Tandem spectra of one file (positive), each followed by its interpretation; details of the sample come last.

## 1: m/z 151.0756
>20%: 123.081 [C8H11O+], 128.020, 95.049 [C6H7O+], 100.024. <20%: 110.009, 105.070 [C8H9+], 151.076 [C9H11O2+ (precursor)], 105.003, 95.086 [C7H11+], 82.014, 86.993, 109.065 [C7H9O+], 93.070 [C7H9+], 79.054 [C6H7+], 124.084, 107.086 [C8H11+], 129.020, 118.035, 146.030, 81.070 [C6H9+], 130.017, 68.982, 67.055 [C5H7+], 101.025, 107.049 [C7H7O+], 110.060, 111.010, 91.054.
Best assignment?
Composition C9H11O2+; not identified further. Eluted at 135 s.

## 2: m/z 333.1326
>20%: 167.070 [C9H11O3+], 137.060 [C8H9O2+]. <20%: 173.129, 138.063, 168.074, 86.097, 72.081, 70.065, 129.102, 307.129.
Which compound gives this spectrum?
Composition C18H21O6+; not identified further. Eluted at 129 s.

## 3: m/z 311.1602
>20%: 311.160 [C15H23N2O5+ (precursor)]. <20%: 211.108 [C10H15N2O3+], 193.098 [C10H13N2O2+], 101.060 [C5H9O2+], 55.055 [C4H7+], 293.150 [C15H21N2O4+], 251.139 [C13H19N2O3+], 83.049 [C5H7O+], 212.112, 111.055 [C5H7N2O+], 149.071 [C8H9N2O+], 112.040 [C5H6NO2+], 194.101, 211.144 [C11H19N2O2+], 151.087 [C8H11N2O+], 70.065 [C4H8N+], 294.153, 84.081 [C5H10N+], 211.054, 233.128 [C13H17N2O2+], 99.044 [C5H7O2+], 175.087 [C10H11N2O+], 86.097 [C5H12N+], 59.050 [C3H7O+], 178.098, 160.076, 168.065, 95.049.
Identity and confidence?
Best ion formula, uncertain: C15H23N2O5+. Eluted at 135 s.
Possible structures for C15H22N2O5 [M+H]+ (probability): 5-[[3-(4-carboxybutoxy)-2-pyridinyl]amino]pentanoic acid, O=C(O)CCCCNc1ncccc1OCCCCC(=O)O 31% | O=C(O)CCCCN(CCCCC(=O)O)c1ncccc1O (in silico) 3% | other 66%

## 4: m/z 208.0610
>20%: 162.055 [C9H8NO2+]. <20%: 208.061 [C10H10NO4+ (precursor)], 163.058.
Identity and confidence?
C10H10NO4+; most likely C10H9NO4 as [M+H]+. No structure assigned. Eluted at 119 s.

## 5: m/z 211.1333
>20%: 99.044 [C5H7O2+], 95.049 [C6H7O+], 153.091 [C9H13O2+], 169.122 [C10H17O2+], 109.065 [C7H9O+]. <20%: 135.081 [C9H11O+], 151.112 [C10H15O+], 71.049 [C4H7O+], 133.102 [C10H13+], 93.070 [C7H9+], 149.060 [C9H9O2+], 100.047, 211.134 [C12H19O3+ (precursor)], 96.053, 107.086 [C8H11+], 95.086 [C7H11+], 175.112 [C12H15O+], 105.034, 111.081, 170.126, 154.095.
Identity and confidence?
Composition C12H19O3+; not identified further. Eluted at 136 s.

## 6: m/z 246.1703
>20%: 86.097, 95.049 [C6H7O+], 153.091 [C9H13O2+]. <20%: 87.100, 132.029, 99.044 [C5H7O2+], 211.133 [C12H19O3+], 124.087, 86.024, 169.123 [C10H17O2+], 132.102, 109.065, 151.112, 211.097.
What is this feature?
Composition C12H24NO4+; not identified further. Eluted at 126 s.

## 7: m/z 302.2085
>20%: 86.097 [C5H12N+], 157.134 [C8H17N2O+], 72.081 [C4H10N+], 143.118 [C7H15N2O+], 285.123, 185.129 [C9H17N2O2+]. <20%: 119.994, 70.066 [C4H8N+], 190.035, 123.068 [C7H9NO+•], 144.030 [C5H6NO4+], 111.044 [C6H7O2+], 171.113 [C8H15N2O2+], 95.049 [C6H7O+], 84.081 [C5H10N+], 137.060 [C8H9O2+], 132.102 [C6H14NO2+], 172.024, 118.086 [C5H12NO2+], 286.108, 120.081 [C8H10N+], 144.122, 286.127, 100.076 [C5H10NO+], 87.100, 163.984, 55.055 [C4H7+], 130.066 [C9H8N+].
Which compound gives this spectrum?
C14H28N3O4+; most likely C14H27N3O4 as [M+H]+. No structure assigned. Eluted at 131 s.

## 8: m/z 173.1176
>20%: 97.065 [C6H9O+], 141.091 [C8H13O2+], 95.086 [C7H11+], 156.102, 123.081 [C8H11O+]. <20%: 81.070 [C6H9+], 142.095, 98.068, 150.014, 100.112, 128.144.
Identity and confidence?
C9H17O3+; most likely C9H16O3 as [M+H]+. No structure assigned. Eluted at 132 s.
Possible structures for C9H16O3 [M+H]+ (probability): methyl 3-(oxan-3-yl)propanoate, COC(=O)CCC1CCCOC1 11% | other 89%

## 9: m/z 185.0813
>20%: 123.081 [C8H11O+], 153.055 [C8H9O3+], 151.076, 125.060 [C7H9O2+], 95.086 [C7H11+], 185.081 [C9H13O4+ (precursor)]. <20%: 154.063 [C8H10O3+•], 169.086, 81.070 [C6H9+], 141.091 [C8H13O2+], 105.070 [C8H9+], 109.065 [C7H9O+], 79.054 [C6H7+], 168.102, 85.029 [C4H5O2+], 84.960, 170.057, 97.065 [C6H9O+], 167.071, 154.058, 163.941, 70.065, 139.076, 110.036, 117.980, 140.107.
What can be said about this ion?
Composition C9H13O4+; not identified further. Eluted at 134 s.

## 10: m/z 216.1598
>20%: 72.081 [C4H10N+], 198.150 [C11H20NO2+], 216.160 [C11H22NO3+ (precursor)], 146.118 [C7H16NO2+], 198.092, 86.097 [C5H12N+], 180.139 [C11H18NO+], 99.044 [C5H7O2+], 199.097, 183.102, 153.091 [C9H13O2+]. <20%: 181.086, 107.086 [C8H11+], 170.154 [C10H20NO+], 125.096 [C8H13O+], 111.081 [C7H11O+], 125.060, 95.049 [C6H7O+], 190.090, 81.070 [C6H9+], 139.076 [C8H11O2+], 170.118 [C9H16NO2+], 135.117 [C10H15+], 199.153, 70.065 [C4H8N+], 95.086 [C7H11+], 93.070 [C7H9+], 55.055 [C4H7+].
Identity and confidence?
C11H22NO3+; most likely C11H21NO3 as [M+H]+. No structure assigned. Eluted at 127 s.

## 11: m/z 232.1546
>20%: 118.050 [C4H8NO3+], 72.045 [C3H6NO+]. <20%: 126.092 [C7H12NO+], 190.108 [C8H16NO4+], 172.097 [C8H14NO3+], 86.097 [C5H12N+], 72.081 [C4H10N+], 130.050 [C5H8NO3+], 148.061 [C5H10NO4+], 100.076 [C5H10NO+], 132.102 [C6H14NO2+], 144.102 [C7H14NO2+], 119.054, 154.086, 123.044, 84.045, 125.024, 232.155 [C11H22NO4+ (precursor)], 74.060.
Best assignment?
Composition C11H22NO4+; not identified further. Eluted at 123 s.

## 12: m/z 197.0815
>20%: 151.039 [C8H7O3+], 179.071 [C10H11O3+], 125.060 [C7H9O2+], 73.029 [C3H5O2+]. <20%: 197.081 [C10H13O4+ (precursor)], 152.043, 95.049 [C6H7O+], 137.060 [C8H9O2+], 151.076 [C9H11O2+], 181.086, 152.071, 180.074.
What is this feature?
C10H13O4+; most likely C10H12O4 as [M+H]+. No structure assigned. Eluted at 130 s.
Possible structures for C10H12O4 [M+H]+ (probability): beta-Hydroxypropiovanillone, COc1cc(C(=O)CCO)ccc1O 12% | other 88%

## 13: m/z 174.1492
>20%: 156.138 [C9H18NO+], 156.102, 174.149 [C9H20NO2+ (precursor)]. <20%: 69.070 [C5H9+], 125.003, 157.142, 93.070 [C7H9+], 95.086 [C7H11+], 106.992, 97.101 [C7H13+], 97.065 [C6H9O+], 121.101 [C9H13+], 81.070 [C6H9+], 139.112 [C9H15O+], 55.055 [C4H7+], 128.107 [C7H14NO+], 157.105, 128.144, 100.112, 138.092, 86.097, 97.008.
Best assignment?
Composition C9H20NO2+; not identified further. Eluted at 120 s.
Possible structures for C9H19NO2 [M+H]+ (probability): 9-aminononanoic acid, NCCCCCCCCC(=O)O 20% | other 80%

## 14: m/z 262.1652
>20%: 116.071, 120.081, 157.076, 209.118 [C12H17O3+], 175.087, 245.139 [C12H21O5+], 227.128 [C12H19O4+], 167.107 [C10H15O2+], 184.134 [C10H18NO2+], 70.065, 81.070 [C6H9+], 179.107 [C11H15O2+], 191.107 [C12H15O2+]. <20%: 101.060 [C5H9O2+], 81.034 [C5H5O+], 262.166 [C12H24NO5+ (precursor)], 197.118 [C11H17O3+], 181.123 [C11H17O2+], 203.082, 163.112 [C11H15O+], 95.049 [C6H7O+], 221.092, 122.097, 129.055 [C6H9O3+], 86.097, 123.081 [C8H11O+], 149.096 [C10H13O+], 245.092.
What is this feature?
Composition C12H24NO5+; not identified further. Eluted at 133 s.

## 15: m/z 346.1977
>20%: 185.081 [C9H13O4+], 187.108 [C8H15N2O3+], 153.055 [C8H9O3+], 72.081 [C4H10N+], 86.097 [C5H12N+], 107.049 [C7H7O+]. <20%: 70.065 [C4H8N+], 215.103 [C9H15N2O4+], 114.055 [C5H8NO2+], 132.102 [C6H14NO2+], 201.124 [C9H17N2O3+], 149.096 [C10H13O+], 113.071 [C5H9N2O+], 215.066 [C8H11N2O5+], 127.087 [C6H11N2O+], 186.084, 125.060 [C7H9O2+], 85.028 [C4H5O2+], 188.112, 172.061 [C7H10NO4+], 170.058, 329.171 [C15H25N2O6+], 187.072 [C7H11N2O4+], 142.087 [C7H12NO2+], 329.113, 84.081 [C5H10N+], 120.081 [C8H10N+], 208.010.
What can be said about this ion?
C15H28N3O6+; most likely C15H27N3O6 as [M+H]+. No structure assigned. Eluted at 131 s.

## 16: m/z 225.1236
>20%: 225.123 [C11H17N2O3+ (precursor)], 207.113 [C11H15N2O2+], 179.118 [C10H15N2O+], 161.107 [C10H13N2+], 189.103 [C11H13N2O+]. <20%: 126.055 [C6H8NO2+], 149.096 [C10H13O+], 167.107 [C10H15O2+], 208.117, 101.060 [C5H9O2+], 123.081 [C8H11O+], 180.121, 121.102 [C9H13+], 163.112, 206.118, 191.107, 110.060 [C6H8NO+], 99.044 [C5H7O2+], 93.070 [C7H9+], 120.046, 55.055 [C4H7+], 180.102 [C10H14NO2+], 83.049 [C5H7O+], 207.138, 121.065 [C8H9O+], 119.086 [C9H11+], 208.097 [C11H14NO3+], 153.102 [C8H13N2O+].
Annotation?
C11H17N2O3+; most likely C11H16N2O3 as [M+H]+. No structure assigned. Eluted at 130 s.

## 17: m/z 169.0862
>20%: 123.081 [C8H11O+], 95.086 [C7H11+], 151.076 [C9H11O2+], 81.070 [C6H9+], 169.086 [C9H13O3+ (precursor)]. <20%: 109.065 [C7H9O+], 79.054 [C6H7+], 125.060 [C7H9O2+], 97.065 [C6H9O+], 105.070 [C8H9+], 124.084, 110.060, 138.092, 67.055 [C5H7+], 99.044 [C5H7O2+], 111.044 [C6H7O2+], 110.097, 85.065 [C5H9O+], 107.086 [C8H11+], 93.070 [C7H9+], 127.076 [C7H11O2+], 113.060 [C6H9O2+], 140.107, 96.089, 95.049, 111.081, 55.018, 133.065.
What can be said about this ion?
Composition C9H13O3+; not identified further. Eluted at 134 s.

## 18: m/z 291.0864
>20%: 139.039 [C7H7O3+], 123.044 [C7H7O2+], 147.044 [C9H7O2+]. <20%: 165.055 [C9H9O3+], 116.071, 207.113, 140.043, 207.065 [C11H11O4+], 291.086 [C15H15O6+ (precursor)], 70.065, 124.048, 80.050, 273.076 [C15H13O5+], 161.060 [C10H9O2+], 274.108.
Best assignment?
C15H14O6, seen as [M+H]+. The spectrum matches epicatechin, c1c(O)cc2c(c1O)CC(O)C(c1ccc(O)c(O)c1)O2 (MSI level 2). The isomer 3`,4,4`,5,7-Pentahydroxyflavan (Oc1cc(O)c2c(c1)OC(c1ccc(O)c(O)c1)CC2O) fits about as well. Eluted at 120 s.

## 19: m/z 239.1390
>20%: 221.129 [C12H17N2O2+], 175.123 [C11H15N2+], 239.139 [C12H19N2O3+ (precursor)]. <20%: 222.132, 107.061 [C6H7N2+], 176.127, 139.123.
Identity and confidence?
C12H19N2O3+; most likely C12H18N2O3 as [M+H]+. No structure assigned. Eluted at 130 s.

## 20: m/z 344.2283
>20%: 89.060 [C4H9O2+ from *CCOCCO], 133.086 [C6H13O3+ from *CCOCCOCCO], 327.201 [C14H31O8+]. <20%: 177.112 [C8H17O4+ from *CCOCCOCCOCCO], 187.108, 328.205, 134.090, 90.063, 107.049.
Annotation?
[M+NH4]+ of C14H30O8: heptaethylene glycol, OCCOCCOCCOCCOCCOCCOCCO. Likely class: Organooxygen compounds. Eluted at 133 s.
Possible structures for C14H30O8 [M+NH4]+ (probability): heptaethylene glycol, OCCOCCOCCOCCOCCOCCOCCO 96% | other 4%

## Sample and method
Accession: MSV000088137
